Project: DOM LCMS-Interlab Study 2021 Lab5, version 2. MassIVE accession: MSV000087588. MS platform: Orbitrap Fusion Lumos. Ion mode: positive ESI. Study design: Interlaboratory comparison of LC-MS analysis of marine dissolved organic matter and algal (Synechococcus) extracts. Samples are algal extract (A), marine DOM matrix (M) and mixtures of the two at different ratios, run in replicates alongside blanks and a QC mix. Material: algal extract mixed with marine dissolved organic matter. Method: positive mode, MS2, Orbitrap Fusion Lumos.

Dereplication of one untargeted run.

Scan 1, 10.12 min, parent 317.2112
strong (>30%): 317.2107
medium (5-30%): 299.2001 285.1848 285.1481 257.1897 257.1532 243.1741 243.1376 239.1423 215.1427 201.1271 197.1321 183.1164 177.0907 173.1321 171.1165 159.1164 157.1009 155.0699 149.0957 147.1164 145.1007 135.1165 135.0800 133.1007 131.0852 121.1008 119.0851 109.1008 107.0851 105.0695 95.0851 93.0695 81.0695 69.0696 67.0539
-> Ion formula C20H29O3+; adduct and structure open. (p = 1.00).
Peak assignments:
- m/z 317.2107 C20H29O3+ (precursor)
- m/z 299.2001 C20H27O2+ (loss of H2O)
- m/z 285.1848 C19H25O2+ (loss of CH4O)
- m/z 257.1897 C18H25O+ (loss of C2H4O2)
- m/z 257.1532 C17H21O2+ (loss of C3H8O)
- m/z 243.1741 C17H23O+ (loss of C3H6O2)
- m/z 243.1376 C16H19O2+ (loss of C4H10O)
- m/z 239.1423 C17H19O+ (loss of C3H10O2)
- m/z 215.1427 C15H19O+
- m/z 201.1271 C14H17O+
- m/z 197.1321 C15H17+
- m/z 183.1164 C14H15+
- m/z 177.0907 C11H13O2+
- m/z 173.1321 C13H17+
- m/z 171.1165 C13H15+
- m/z 159.1164 C12H15+
- m/z 157.1009 C12H13+
- m/z 155.0699 C8H11O3+
- m/z 149.0957 C10H13O+
- m/z 147.1164 C11H15+
- m/z 145.1007 C11H13+
- m/z 135.1165 C10H15+
- m/z 135.0800 C9H11O+
- m/z 133.1007 C10H13+
- m/z 131.0852 C10H11+
- m/z 121.1008 C9H13+
- m/z 119.0851 C9H11+
- m/z 109.1008 C8H13+
- m/z 107.0851 C8H11+
- m/z 105.0695 C8H9+
- m/z 95.0851 C7H11+
- m/z 93.0695 C7H9+
- m/z 81.0695 C6H9+
- m/z 69.0696 C5H9+
- m/z 67.0539 C5H7+

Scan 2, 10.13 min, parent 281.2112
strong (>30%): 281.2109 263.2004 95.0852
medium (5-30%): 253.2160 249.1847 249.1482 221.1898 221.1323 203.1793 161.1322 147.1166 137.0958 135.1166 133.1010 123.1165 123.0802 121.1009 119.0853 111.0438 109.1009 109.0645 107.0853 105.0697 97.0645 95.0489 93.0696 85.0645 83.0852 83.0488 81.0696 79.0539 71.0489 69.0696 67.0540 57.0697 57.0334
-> Ion formula C17H29O3+; adduct and structure open. (p = 1.00).
Peak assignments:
- m/z 281.2109 C17H29O3+ (precursor)
- m/z 263.2004 C17H27O2+ (loss of H2O)
- m/z 253.2160 C16H29O2+ (loss of CO)
- m/z 249.1847 C16H25O2+ (loss of CH4O)
- m/z 221.1898 C15H25O+ (loss of C2H4O2)
- m/z 203.1793 C15H23+ (loss of C2H6O3)
- m/z 161.1322 C12H17+
- m/z 147.1166 C11H15+
- m/z 137.0958 C9H13O+
- m/z 135.1166 C10H15+
- m/z 133.1010 C10H13+
- m/z 123.1165 C9H15+
- m/z 123.0802 C8H11O+
- m/z 121.1009 C9H13+
- m/z 119.0853 C9H11+
- m/z 111.0438 C6H7O2+
- m/z 109.1009 C8H13+
- m/z 109.0645 C7H9O+
- m/z 107.0853 C8H11+
- m/z 105.0697 C8H9+
- m/z 97.0645 C6H9O+
- m/z 95.0852 C7H11+
- m/z 95.0489 C6H7O+
- m/z 93.0696 C7H9+
- m/z 85.0645 C5H9O+
- m/z 83.0852 C6H11+
- m/z 83.0488 C5H7O+
- m/z 81.0696 C6H9+
- m/z 79.0539 C6H7+
- m/z 71.0489 C4H7O+
- m/z 69.0696 C5H9+
- m/z 67.0540 C5H7+
- m/z 57.0697 C4H9+
- m/z 57.0334 C3H5O+

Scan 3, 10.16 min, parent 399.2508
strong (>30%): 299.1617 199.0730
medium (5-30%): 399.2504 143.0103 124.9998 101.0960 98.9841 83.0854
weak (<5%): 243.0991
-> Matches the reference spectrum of Tri(butoxyethyl)phosphate. Formula C18H39O7P, ion [M+H]+, structure CCCCOCCOP(=O)(OCCOCCCC)OCCOCCCC.
Peak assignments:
- m/z 399.2504 C18H40O7P+ (precursor)
- m/z 299.1617 C12H28O6P+
- m/z 243.0991 C8H20O6P+
- m/z 199.0730 C6H16O5P+
- m/z 143.0103 C2H8O5P+
- m/z 124.9998 C2H6O4P+
- m/z 101.0960 C6H13O+
- m/z 98.9841 H4O4P+
- m/z 83.0854 C6H11+

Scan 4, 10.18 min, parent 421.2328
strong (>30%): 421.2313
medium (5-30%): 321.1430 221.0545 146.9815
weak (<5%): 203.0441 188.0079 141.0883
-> Likely formula C18H39O7P ([M+Na]+, ion C18H39NaO7P+). Likely class: Organic phosphoric acids and derivatives. (p = 1.00).
Peak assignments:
- m/z 421.2313 C18H39NaO7P+ (precursor)
- m/z 321.1430 C12H27NaO6P+
- m/z 221.0545 C6H15NaO5P+
- m/z 203.0441 C6H13NaO4P+
- m/z 146.9815 C2H5NaO4P+
Possible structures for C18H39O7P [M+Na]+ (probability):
- Tri(butoxyethyl)phosphate, CCCCOCCOP(=O)(OCCOCCCC)OCCOCCCC 0.17
- none of these 0.83

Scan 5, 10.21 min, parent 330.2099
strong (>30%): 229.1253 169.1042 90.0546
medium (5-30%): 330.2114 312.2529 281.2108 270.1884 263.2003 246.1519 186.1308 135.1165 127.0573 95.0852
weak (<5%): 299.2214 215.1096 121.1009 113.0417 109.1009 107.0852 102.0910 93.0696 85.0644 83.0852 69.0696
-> Likely formula C17H31NO3S ([M+H]+, ion C17H32NO3S+). (p = 0.92).
Peak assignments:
- m/z 330.2114 C17H32NO3S+ (precursor)
- m/z 281.2108 C17H29O3+ (loss of H3NS)
- m/z 270.1884 C15H28NOS+ (loss of C2H4O2)
- m/z 263.2003 C17H27O2+ (loss of H5NOS)
- m/z 246.1519 C12H24NO2S+ (loss of C5H8O)
- m/z 229.1253 C12H21O2S+
- m/z 186.1308 C10H20NS+
- m/z 169.1042 C10H17S+
- m/z 135.1165 C10H15+
- m/z 127.0573 C7H11S+
- m/z 109.1009 C8H13+
- m/z 102.0910 C5H12NO+
- m/z 95.0852 C7H11+
- m/z 90.0546 C3H8NO2+

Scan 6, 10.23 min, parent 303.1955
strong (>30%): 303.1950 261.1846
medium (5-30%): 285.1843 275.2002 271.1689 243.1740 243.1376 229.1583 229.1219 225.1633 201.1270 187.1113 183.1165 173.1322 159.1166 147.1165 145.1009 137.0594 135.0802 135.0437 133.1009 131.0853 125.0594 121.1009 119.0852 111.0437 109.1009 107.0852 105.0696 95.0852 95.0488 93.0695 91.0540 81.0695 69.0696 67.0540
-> Ion formula C19H27O3+; adduct and structure open. (p = 1.00).
Peak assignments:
- m/z 303.1950 C19H27O3+ (precursor)
- m/z 285.1843 C19H25O2+ (loss of H2O)
- m/z 275.2002 C18H27O2+ (loss of CO)
- m/z 271.1689 C18H23O2+ (loss of CH4O)
- m/z 261.1846 C17H25O2+ (loss of C2H2O)
- m/z 243.1740 C17H23O+ (loss of C2H4O2)
- m/z 243.1376 C16H19O2+ (loss of C3H8O)
- m/z 229.1583 C16H21O+ (loss of C3H6O2)
- m/z 229.1219 C15H17O2+ (loss of C4H10O)
- m/z 225.1633 C17H21+ (loss of C2H6O3)
- m/z 201.1270 C14H17O+
- m/z 187.1113 C13H15O+
- m/z 183.1165 C14H15+
- m/z 173.1322 C13H17+
- m/z 159.1166 C12H15+
- m/z 147.1165 C11H15+
- m/z 145.1009 C11H13+
- m/z 137.0594 C8H9O2+
- m/z 135.0802 C9H11O+
- m/z 135.0437 C8H7O2+
- m/z 133.1009 C10H13+
- m/z 131.0853 C10H11+
- m/z 125.0594 C7H9O2+
- m/z 121.1009 C9H13+
- m/z 119.0852 C9H11+
- m/z 111.0437 C6H7O2+
- m/z 109.1009 C8H13+
- m/z 107.0852 C8H11+
- m/z 105.0696 C8H9+
- m/z 95.0852 C7H11+
- m/z 95.0488 C6H7O+
- m/z 93.0695 C7H9+
- m/z 91.0540 C7H7+
- m/z 81.0695 C6H9+
- m/z 69.0696 C5H9+
- m/z 67.0540 C5H7+

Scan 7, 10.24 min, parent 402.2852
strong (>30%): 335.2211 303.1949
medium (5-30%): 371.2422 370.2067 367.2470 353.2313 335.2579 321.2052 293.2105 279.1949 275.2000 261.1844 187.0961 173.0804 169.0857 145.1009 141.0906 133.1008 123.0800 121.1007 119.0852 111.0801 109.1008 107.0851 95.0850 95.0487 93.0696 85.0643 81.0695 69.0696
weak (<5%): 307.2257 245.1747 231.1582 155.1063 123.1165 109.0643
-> Likely formula C21H36O6 ([M+NH4]+, ion C21H40NO6+). (p = 0.96).
Peak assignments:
- m/z 371.2422 C20H35O6+ (loss of CH5N)
- m/z 367.2470 C21H35O5+ (loss of H2O + NH3)
- m/z 353.2313 C20H33O5+ (loss of CH7NO)
- m/z 335.2211 C20H31O4+ (loss of CH9NO2)
- m/z 321.2052 C19H29O4+ (loss of C2H11NO2)
- m/z 307.2257 C19H31O3+ (loss of C2H9NO3)
- m/z 303.1949 C19H27O3+ (loss of C2H13NO3)
- m/z 293.2105 C18H29O3+
- m/z 275.2000 C18H27O2+
- m/z 245.1747 C13H25O4+
- m/z 231.1582 C12H23O4+
- m/z 187.0961 C9H15O4+
- m/z 173.0804 C8H13O4+
- m/z 169.0857 C9H13O3+
- m/z 155.1063 C9H15O2+
- m/z 145.1009 C11H13+
- m/z 141.0906 C8H13O2+
- m/z 133.1008 C10H13+
- m/z 123.1165 C9H15+
- m/z 123.0800 C8H11O+
- m/z 121.1007 C9H13+
- m/z 119.0852 C9H11+
- m/z 111.0801 C7H11O+
- m/z 109.1008 C8H13+
- m/z 109.0643 C7H9O+
- m/z 107.0851 C8H11+
- m/z 95.0850 C7H11+
- m/z 95.0487 C6H7O+
- m/z 93.0696 C7H9+
- m/z 85.0643 C5H9O+
- m/z 81.0695 C6H9+
- m/z 69.0696 C5H9+

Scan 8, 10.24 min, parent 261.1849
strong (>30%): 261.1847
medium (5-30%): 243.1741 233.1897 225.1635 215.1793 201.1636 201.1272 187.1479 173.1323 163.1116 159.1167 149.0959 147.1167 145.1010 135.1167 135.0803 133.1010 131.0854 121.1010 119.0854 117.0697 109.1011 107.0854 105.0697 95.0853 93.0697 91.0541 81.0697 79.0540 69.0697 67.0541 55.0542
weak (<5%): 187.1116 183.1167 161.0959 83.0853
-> Ion formula C17H25O2+; adduct and structure open. (p = 1.00) Possibly an in-source product of 6.
Peak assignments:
- m/z 261.1847 C17H25O2+ (precursor)
- m/z 243.1741 C17H23O+ (loss of H2O)
- m/z 233.1897 C16H25O+ (loss of CO)
- m/z 225.1635 C17H21+ (loss of 2 H2O)
- m/z 215.1793 C16H23+ (loss of CH2O2)
- m/z 201.1636 C15H21+ (loss of C2H4O2)
- m/z 201.1272 C14H17O+ (loss of C3H8O)
- m/z 187.1479 C14H19+ (loss of C3H6O2)
- m/z 187.1116 C13H15O+ (loss of C4H10O)
- m/z 183.1167 C14H15+ (loss of C3H10O2)
- m/z 173.1323 C13H17+ (loss of C4H8O2)
- m/z 163.1116 C11H15O+ (loss of C6H10O)
- m/z 161.0959 C11H13O+
- m/z 159.1167 C12H15+
- m/z 149.0959 C10H13O+
- m/z 147.1167 C11H15+
- m/z 145.1010 C11H13+
- m/z 135.1167 C10H15+
- m/z 135.0803 C9H11O+
- m/z 133.1010 C10H13+
- m/z 131.0854 C10H11+
- m/z 121.1010 C9H13+
- m/z 119.0854 C9H11+
- m/z 117.0697 C9H9+
- m/z 109.1011 C8H13+
- m/z 107.0854 C8H11+
- m/z 105.0697 C8H9+
- m/z 95.0853 C7H11+
- m/z 93.0697 C7H9+
- m/z 91.0541 C7H7+
- m/z 83.0853 C6H11+
- m/z 81.0697 C6H9+
- m/z 79.0540 C6H7+
- m/z 69.0697 C5H9+
- m/z 67.0541 C5H7+
- m/z 55.0542 C4H7+

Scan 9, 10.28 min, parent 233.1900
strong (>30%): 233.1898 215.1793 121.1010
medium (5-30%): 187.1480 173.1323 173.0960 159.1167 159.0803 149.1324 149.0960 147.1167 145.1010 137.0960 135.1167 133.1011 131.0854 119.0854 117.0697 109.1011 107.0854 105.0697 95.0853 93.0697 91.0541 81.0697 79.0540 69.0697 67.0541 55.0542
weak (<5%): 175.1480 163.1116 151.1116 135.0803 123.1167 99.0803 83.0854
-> Ion formula C16H25O+; adduct and structure open. (p = 1.00).
Peak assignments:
- m/z 233.1898 C16H25O+ (precursor)
- m/z 215.1793 C16H23+ (loss of H2O)
- m/z 187.1480 C14H19+ (loss of C2H6O)
- m/z 175.1480 C13H19+ (loss of C3H6O)
- m/z 173.1323 C13H17+ (loss of C3H8O)
- m/z 163.1116 C11H15O+ (loss of C5H10)
- m/z 159.1167 C12H15+ (loss of C4H10O)
- m/z 151.1116 C10H15O+ (loss of C6H10)
- m/z 149.1324 C11H17+ (loss of C5H8O)
- m/z 149.0960 C10H13O+ (loss of C6H12)
- m/z 147.1167 C11H15+ (loss of C5H10O)
- m/z 145.1010 C11H13+ (loss of C5H12O)
- m/z 137.0960 C9H13O+ (loss of C7H12)
- m/z 135.1167 C10H15+ (loss of C6H10O)
- m/z 135.0803 C9H11O+ (loss of C7H14)
- m/z 133.1011 C10H13+
- m/z 131.0854 C10H11+
- m/z 123.1167 C9H15+
- m/z 121.1010 C9H13+
- m/z 119.0854 C9H11+
- m/z 117.0697 C9H9+
- m/z 109.1011 C8H13+
- m/z 107.0854 C8H11+
- m/z 105.0697 C8H9+
- m/z 99.0803 C6H11O+
- m/z 95.0853 C7H11+
- m/z 93.0697 C7H9+
- m/z 91.0541 C7H7+
- m/z 83.0854 C6H11+
- m/z 81.0697 C6H9+
- m/z 79.0540 C6H7+
- m/z 69.0697 C5H9+
- m/z 67.0541 C5H7+
- m/z 55.0542 C4H7+

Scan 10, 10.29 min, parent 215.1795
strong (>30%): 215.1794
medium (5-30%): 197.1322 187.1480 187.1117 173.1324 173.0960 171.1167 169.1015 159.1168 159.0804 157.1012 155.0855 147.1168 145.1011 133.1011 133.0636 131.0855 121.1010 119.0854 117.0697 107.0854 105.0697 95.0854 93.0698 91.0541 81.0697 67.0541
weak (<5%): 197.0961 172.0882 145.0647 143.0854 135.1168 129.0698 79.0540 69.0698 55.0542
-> Ion formula C16H23+; adduct and structure open. (p = 1.00).
Peak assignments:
- m/z 215.1794 C16H23+ (precursor)
- m/z 187.1480 C14H19+ (loss of C2H4)
- m/z 173.1324 C13H17+ (loss of C3H6)
- m/z 171.1167 C13H15+ (loss of C3H8)
- m/z 159.1168 C12H15+ (loss of C4H8)
- m/z 157.1012 C12H13+ (loss of C4H10)
- m/z 147.1168 C11H15+ (loss of C5H8)
- m/z 145.1011 C11H13+ (loss of C5H10)
- m/z 143.0854 C11H11+ (loss of C5H12)
- m/z 135.1168 C10H15+ (loss of C6H8)
- m/z 133.1011 C10H13+ (loss of C6H10)
- m/z 131.0855 C10H11+ (loss of C6H12)
- m/z 129.0698 C10H9+ (loss of C6H14)
- m/z 121.1010 C9H13+ (loss of C7H10)
- m/z 119.0854 C9H11+ (loss of C7H12)
- m/z 117.0697 C9H9+ (loss of C7H14)
- m/z 107.0854 C8H11+
- m/z 105.0697 C8H9+
- m/z 95.0854 C7H11+
- m/z 93.0698 C7H9+
- m/z 91.0541 C7H7+
- m/z 81.0697 C6H9+
- m/z 79.0540 C6H7+
- m/z 69.0698 C5H9+
- m/z 67.0541 C5H7+
- m/z 55.0542 C4H7+

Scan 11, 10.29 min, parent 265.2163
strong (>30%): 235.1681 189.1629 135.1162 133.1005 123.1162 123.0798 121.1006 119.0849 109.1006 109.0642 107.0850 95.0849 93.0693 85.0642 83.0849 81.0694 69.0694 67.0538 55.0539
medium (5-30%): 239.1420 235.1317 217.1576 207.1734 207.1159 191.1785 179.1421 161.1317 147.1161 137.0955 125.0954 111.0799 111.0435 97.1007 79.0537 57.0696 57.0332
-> Ion formula C17H29O2+; adduct and structure open. (p = 1.00).
Peak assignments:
- m/z 235.1681 C15H23O2+ (loss of C2H6)
- m/z 217.1576 C15H21O+ (loss of C2H8O)
- m/z 207.1734 C14H23O+ (loss of C3H6O)
- m/z 191.1785 C14H23+ (loss of C3H6O2)
- m/z 189.1629 C14H21+ (loss of C3H8O2)
- m/z 179.1421 C12H19O+ (loss of C5H10O)
- m/z 161.1317 C12H17+
- m/z 147.1161 C11H15+
- m/z 137.0955 C9H13O+
- m/z 135.1162 C10H15+
- m/z 133.1005 C10H13+
- m/z 125.0954 C8H13O+
- m/z 123.1162 C9H15+
- m/z 123.0798 C8H11O+
- m/z 121.1006 C9H13+
- m/z 119.0849 C9H11+
- m/z 111.0799 C7H11O+
- m/z 111.0435 C6H7O2+
- m/z 109.1006 C8H13+
- m/z 109.0642 C7H9O+
- m/z 107.0850 C8H11+
- m/z 97.1007 C7H13+
- m/z 95.0849 C7H11+
- m/z 93.0693 C7H9+
- m/z 85.0642 C5H9O+
- m/z 83.0849 C6H11+
- m/z 81.0694 C6H9+
- m/z 79.0537 C6H7+
- m/z 69.0694 C5H9+
- m/z 67.0538 C5H7+
- m/z 57.0696 C4H9+
- m/z 57.0332 C3H5O+
- m/z 55.0539 C4H7+

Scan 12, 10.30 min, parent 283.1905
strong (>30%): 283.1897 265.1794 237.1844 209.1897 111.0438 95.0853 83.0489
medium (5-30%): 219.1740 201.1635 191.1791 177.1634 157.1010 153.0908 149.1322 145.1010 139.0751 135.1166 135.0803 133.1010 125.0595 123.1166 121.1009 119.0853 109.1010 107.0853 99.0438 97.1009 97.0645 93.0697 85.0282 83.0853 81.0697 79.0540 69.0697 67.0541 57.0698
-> Ion formula C16H27O4+; adduct and structure open. (p = 1.00).
Peak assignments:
- m/z 283.1897 C16H27O4+ (precursor)
- m/z 265.1794 C16H25O3+ (loss of H2O)
- m/z 237.1844 C15H25O2+ (loss of CH2O2)
- m/z 219.1740 C15H23O+ (loss of CH2O2 + H2O)
- m/z 209.1897 C14H25O+ (loss of C2H2O3)
- m/z 201.1635 C15H21+ (loss of CH6O4)
- m/z 191.1791 C14H23+ (loss of C2H4O4)
- m/z 177.1634 C13H21+
- m/z 153.0908 C9H13O2+
- m/z 149.1322 C11H17+
- m/z 145.1010 C11H13+
- m/z 139.0751 C8H11O2+
- m/z 135.1166 C10H15+
- m/z 135.0803 C9H11O+
- m/z 133.1010 C10H13+
- m/z 125.0595 C7H9O2+
- m/z 123.1166 C9H15+
- m/z 121.1009 C9H13+
- m/z 119.0853 C9H11+
- m/z 111.0438 C6H7O2+
- m/z 109.1010 C8H13+
- m/z 107.0853 C8H11+
- m/z 99.0438 C5H7O2+
- m/z 97.1009 C7H13+
- m/z 97.0645 C6H9O+
- m/z 95.0853 C7H11+
- m/z 93.0697 C7H9+
- m/z 85.0282 C4H5O2+
- m/z 83.0853 C6H11+
- m/z 83.0489 C5H7O+
- m/z 81.0697 C6H9+
- m/z 79.0540 C6H7+
- m/z 69.0697 C5H9+
- m/z 67.0541 C5H7+
- m/z 57.0698 C4H9+

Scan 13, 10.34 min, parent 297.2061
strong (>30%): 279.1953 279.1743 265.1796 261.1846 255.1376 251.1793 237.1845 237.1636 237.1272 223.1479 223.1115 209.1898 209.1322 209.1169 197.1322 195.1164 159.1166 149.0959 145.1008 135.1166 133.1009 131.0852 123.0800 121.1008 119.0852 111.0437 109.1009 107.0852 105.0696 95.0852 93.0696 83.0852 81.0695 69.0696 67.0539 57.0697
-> Ion formula C17H29O4+; adduct and structure open. (p = 0.98).
Peak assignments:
- m/z 279.1953 C17H27O3+ (loss of H2O)
- m/z 265.1796 C16H25O3+ (loss of CH4O)
- m/z 261.1846 C17H25O2+ (loss of 2 H2O)
- m/z 237.1845 C15H25O2+ (loss of C2H4O2)
- m/z 209.1898 C14H25O+ (loss of C3H4O3)
- m/z 209.1322 C16H17+ (loss of CH12O4)
- m/z 209.1169 C12H17O3+ (loss of C5H12O)
- m/z 197.1322 C15H17+
- m/z 195.1164 C15H15+
- m/z 159.1166 C12H15+
- m/z 149.0959 C10H13O+
- m/z 145.1008 C11H13+
- m/z 135.1166 C10H15+
- m/z 133.1009 C10H13+
- m/z 131.0852 C10H11+
- m/z 123.0800 C8H11O+
- m/z 121.1008 C9H13+
- m/z 119.0852 C9H11+
- m/z 111.0437 C6H7O2+
- m/z 109.1009 C8H13+
- m/z 107.0852 C8H11+
- m/z 105.0696 C8H9+
- m/z 95.0852 C7H11+
- m/z 93.0696 C7H9+
- m/z 83.0852 C6H11+
- m/z 81.0695 C6H9+
- m/z 69.0696 C5H9+
- m/z 67.0539 C5H7+
- m/z 57.0697 C4H9+

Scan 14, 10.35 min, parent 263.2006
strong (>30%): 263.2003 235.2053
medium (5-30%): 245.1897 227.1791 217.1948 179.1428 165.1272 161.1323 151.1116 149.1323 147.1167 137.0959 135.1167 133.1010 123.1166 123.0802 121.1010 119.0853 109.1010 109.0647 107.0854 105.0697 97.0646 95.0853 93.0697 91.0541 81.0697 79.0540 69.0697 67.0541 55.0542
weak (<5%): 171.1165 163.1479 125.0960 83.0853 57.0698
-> Ion formula C17H27O2+; adduct and structure open. (p = 1.00).
Peak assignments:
- m/z 263.2003 C17H27O2+ (precursor)
- m/z 245.1897 C17H25O+ (loss of H2O)
- m/z 235.2053 C16H27O+ (loss of CO)
- m/z 227.1791 C17H23+ (loss of 2 H2O)
- m/z 217.1948 C16H25+ (loss of CH2O2)
- m/z 179.1428 C12H19O+ (loss of C5H8O)
- m/z 165.1272 C11H17O+ (loss of C6H10O)
- m/z 163.1479 C12H19+
- m/z 161.1323 C12H17+
- m/z 151.1116 C10H15O+
- m/z 149.1323 C11H17+
- m/z 147.1167 C11H15+
- m/z 137.0959 C9H13O+
- m/z 135.1167 C10H15+
- m/z 133.1010 C10H13+
- m/z 125.0960 C8H13O+
- m/z 123.1166 C9H15+
- m/z 123.0802 C8H11O+
- m/z 121.1010 C9H13+
- m/z 119.0853 C9H11+
- m/z 109.1010 C8H13+
- m/z 109.0647 C7H9O+
- m/z 107.0854 C8H11+
- m/z 105.0697 C8H9+
- m/z 97.0646 C6H9O+
- m/z 95.0853 C7H11+
- m/z 93.0697 C7H9+
- m/z 91.0541 C7H7+
- m/z 83.0853 C6H11+
- m/z 81.0697 C6H9+
- m/z 79.0540 C6H7+
- m/z 69.0697 C5H9+
- m/z 67.0541 C5H7+
- m/z 57.0698 C4H9+
- m/z 55.0542 C4H7+

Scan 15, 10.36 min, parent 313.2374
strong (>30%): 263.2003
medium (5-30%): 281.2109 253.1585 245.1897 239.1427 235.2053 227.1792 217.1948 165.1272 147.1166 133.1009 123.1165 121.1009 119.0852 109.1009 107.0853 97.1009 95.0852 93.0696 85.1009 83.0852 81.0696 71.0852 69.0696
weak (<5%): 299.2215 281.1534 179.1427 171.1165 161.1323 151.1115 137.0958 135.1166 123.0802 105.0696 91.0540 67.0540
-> Likely formula C18H32O4 ([M+H]+, ion C18H33O4+). (p = 0.85).
Peak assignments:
- m/z 281.2109 C17H29O3+ (loss of CH4O)
- m/z 263.2003 C17H27O2+ (loss of CH6O2)
- m/z 245.1897 C17H25O+ (loss of CH8O3)
- m/z 235.2053 C16H27O+ (loss of C2H6O3)
- m/z 227.1792 C17H23+ (loss of CH10O4)
- m/z 217.1948 C16H25+ (loss of C2H8O4)
- m/z 165.1272 C11H17O+
- m/z 161.1323 C12H17+
- m/z 151.1115 C10H15O+
- m/z 147.1166 C11H15+
- m/z 137.0958 C9H13O+
- m/z 135.1166 C10H15+
- m/z 133.1009 C10H13+
- m/z 123.1165 C9H15+
- m/z 121.1009 C9H13+
- m/z 119.0852 C9H11+
- m/z 109.1009 C8H13+
- m/z 107.0853 C8H11+
- m/z 97.1009 C7H13+
- m/z 95.0852 C7H11+
- m/z 93.0696 C7H9+
- m/z 85.1009 C6H13+
- m/z 83.0852 C6H11+
- m/z 81.0696 C6H9+
- m/z 71.0852 C5H11+
- m/z 69.0696 C5H9+
- m/z 67.0540 C5H7+

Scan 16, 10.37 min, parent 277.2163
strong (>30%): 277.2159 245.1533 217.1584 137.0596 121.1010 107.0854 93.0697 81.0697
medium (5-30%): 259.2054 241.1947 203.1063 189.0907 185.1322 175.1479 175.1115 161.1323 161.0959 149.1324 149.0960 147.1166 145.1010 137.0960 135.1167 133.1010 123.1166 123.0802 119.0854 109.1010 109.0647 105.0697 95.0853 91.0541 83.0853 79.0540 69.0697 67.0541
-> Ion formula C18H29O2+; adduct and structure open. (p = 1.00).
Peak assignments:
- m/z 277.2159 C18H29O2+ (precursor)
- m/z 259.2054 C18H27O+ (loss of H2O)
- m/z 241.1947 C18H25+ (loss of 2 H2O)
- m/z 217.1584 C15H21O+ (loss of C3H8O)
- m/z 175.1479 C13H19+
- m/z 175.1115 C12H15O+
- m/z 161.1323 C12H17+
- m/z 161.0959 C11H13O+
- m/z 149.1324 C11H17+
- m/z 149.0960 C10H13O+
- m/z 147.1166 C11H15+
- m/z 145.1010 C11H13+
- m/z 137.0960 C9H13O+
- m/z 137.0596 C8H9O2+
- m/z 135.1167 C10H15+
- m/z 133.1010 C10H13+
- m/z 123.1166 C9H15+
- m/z 123.0802 C8H11O+
- m/z 121.1010 C9H13+
- m/z 119.0854 C9H11+
- m/z 109.1010 C8H13+
- m/z 109.0647 C7H9O+
- m/z 107.0854 C8H11+
- m/z 105.0697 C8H9+
- m/z 95.0853 C7H11+
- m/z 93.0697 C7H9+
- m/z 91.0541 C7H7+
- m/z 83.0853 C6H11+
- m/z 81.0697 C6H9+
- m/z 79.0540 C6H7+
- m/z 69.0697 C5H9+
- m/z 67.0541 C5H7+

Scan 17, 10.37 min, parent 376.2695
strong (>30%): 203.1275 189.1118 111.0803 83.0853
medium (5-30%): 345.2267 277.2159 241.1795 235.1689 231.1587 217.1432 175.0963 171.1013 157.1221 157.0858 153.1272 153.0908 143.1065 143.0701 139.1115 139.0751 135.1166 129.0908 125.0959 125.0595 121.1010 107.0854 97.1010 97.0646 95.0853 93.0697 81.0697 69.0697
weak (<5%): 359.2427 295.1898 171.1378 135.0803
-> Ion formula C19H38NO6+; adduct and structure open. (p = 1.00).
Peak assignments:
- m/z 359.2427 C19H35O6+ (loss of NH3)
- m/z 345.2267 C18H33O6+ (loss of CH5N)
- m/z 277.2159 C18H29O2+ (loss of CH9NO4)
- m/z 241.1795 C14H25O3+
- m/z 231.1587 C12H23O4+
- m/z 217.1432 C11H21O4+
- m/z 203.1275 C10H19O4+
- m/z 189.1118 C9H17O4+
- m/z 175.0963 C8H15O4+
- m/z 171.1013 C9H15O3+
- m/z 157.1221 C9H17O2+
- m/z 157.0858 C8H13O3+
- m/z 153.1272 C10H17O+
- m/z 153.0908 C9H13O2+
- m/z 143.1065 C8H15O2+
- m/z 143.0701 C7H11O3+
- m/z 139.1115 C9H15O+
- m/z 139.0751 C8H11O2+
- m/z 135.1166 C10H15+
- m/z 135.0803 C9H11O+
- m/z 129.0908 C7H13O2+
- m/z 125.0959 C8H13O+
- m/z 125.0595 C7H9O2+
- m/z 121.1010 C9H13+
- m/z 111.0803 C7H11O+
- m/z 107.0854 C8H11+
- m/z 97.1010 C7H13+
- m/z 97.0646 C6H9O+
- m/z 95.0853 C7H11+
- m/z 93.0697 C7H9+
- m/z 83.0853 C6H11+
- m/z 81.0697 C6H9+
- m/z 69.0697 C5H9+

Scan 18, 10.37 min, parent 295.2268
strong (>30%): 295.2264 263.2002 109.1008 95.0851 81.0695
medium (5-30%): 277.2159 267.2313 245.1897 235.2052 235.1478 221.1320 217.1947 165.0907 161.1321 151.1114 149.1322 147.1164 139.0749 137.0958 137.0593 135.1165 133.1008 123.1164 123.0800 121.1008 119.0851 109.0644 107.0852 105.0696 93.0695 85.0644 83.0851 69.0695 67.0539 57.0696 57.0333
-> Ion formula C18H31O3+; adduct and structure open. (p = 1.00).
Peak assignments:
- m/z 295.2264 C18H31O3+ (precursor)
- m/z 277.2159 C18H29O2+ (loss of H2O)
- m/z 267.2313 C17H31O2+ (loss of CO)
- m/z 263.2002 C17H27O2+ (loss of CH4O)
- m/z 245.1897 C17H25O+ (loss of CH6O2)
- m/z 235.2052 C16H27O+ (loss of C2H4O2)
- m/z 217.1947 C16H25+ (loss of C2H6O3)
- m/z 165.0907 C10H13O2+
- m/z 161.1321 C12H17+
- m/z 151.1114 C10H15O+
- m/z 149.1322 C11H17+
- m/z 147.1164 C11H15+
- m/z 139.0749 C8H11O2+
- m/z 137.0958 C9H13O+
- m/z 137.0593 C8H9O2+
- m/z 135.1165 C10H15+
- m/z 133.1008 C10H13+
- m/z 123.1164 C9H15+
- m/z 123.0800 C8H11O+
- m/z 121.1008 C9H13+
- m/z 119.0851 C9H11+
- m/z 109.1008 C8H13+
- m/z 109.0644 C7H9O+
- m/z 107.0852 C8H11+
- m/z 105.0696 C8H9+
- m/z 95.0851 C7H11+
- m/z 93.0695 C7H9+
- m/z 85.0644 C5H9O+
- m/z 83.0851 C6H11+
- m/z 81.0695 C6H9+
- m/z 69.0695 C5H9+
- m/z 67.0539 C5H7+
- m/z 57.0696 C4H9+
- m/z 57.0333 C3H5O+
